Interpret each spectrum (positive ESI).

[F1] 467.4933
467.4941 : 100 <precursor>
256.2989 : 7 <C17H38N+>
186.2219 : 6 <C12H28N+>
57.0701 : 4 <C4H9+>
228.2694 : 2 <C15H34N+>
71.0861 : 2 <C5H11+>
85.0998 : 2
187.2263 : 2
242.2781 : 2
270.3145 : 2 <C18H40N+>
214.2537 : 1 <C14H32N+>
200.2374 : 1 <C13H30N+>
268.2982 : 1
165.0720 : 1
257.2993 : 1
ID: Ion formula C30H63N2O+; adduct and structure open. Confidence 0.99. Retention 744 s.

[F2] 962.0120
481.5087 : 100 <C31H65N2O+>
482.5128 : 42
270.3151 : 15 <C18H40N+>
186.2219 : 14 <C12H28N+>
214.2529 : 13 <C14H32N+>
57.0701 : 10 <C4H9+>
71.0858 : 10 <C5H11+>
242.2840 : 8 <C16H36N+>
187.2237 : 6
483.5142 : 6
85.1008 : 5 <C6H13+>
ID: Ion formula C62H129N4O2+; adduct and structure open. Another ion of the same compound would help confirm this. Confidence 0.91. Retention 803 s.

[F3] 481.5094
481.5094 : 100 <precursor>
186.2213 : 9 <C12H28N+>
214.2528 : 6 <C14H32N+>
71.0852 : 4 <C5H11+>
270.3153 : 3 <C18H40N+>
57.0697 : 3 <C4H9+>
242.2833 : 3 <C16H36N+>
243.2879 : 2
99.1149 : 1
441.8017 : 1
ID: Ion formula C31H65N2O+; adduct and structure open. Confidence 0.98. Retention 805 s.
Chance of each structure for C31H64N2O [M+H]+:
  1-dodecyl-3-octadecylurea, CCCCCCCCCCCCCCCCCCNC(=O)NCCCCCCCCCCCC, p=0.30
  other, p=0.70

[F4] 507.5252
507.5252 : 100 <precursor>
268.3002 : 19 <C18H38N+>
214.2530 : 17 <C14H32N+>
269.3036 : 5
55.0542 : 3 <C4H7+>
97.1008 : 2 <C7H13+>
57.0691 : 2 <C4H9+>
215.2558 : 2
84.0876 : 1
111.1158 : 1
71.0866 : 1 <C5H11+>
69.0691 : 1 <C5H9+>
85.1021 : 1 <C6H13+>
83.0869 : 1
ID: Ion formula C33H67N2O+; adduct and structure open. Confidence 0.97. Retention 806 s.

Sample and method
Species: Tunicata
Acquired on: 6545 Q-TOF LC/MS
Preparation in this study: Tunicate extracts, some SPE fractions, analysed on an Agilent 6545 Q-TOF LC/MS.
Material: tunicate
Method: Agilent 6545 Q-TOF LC/MS
Data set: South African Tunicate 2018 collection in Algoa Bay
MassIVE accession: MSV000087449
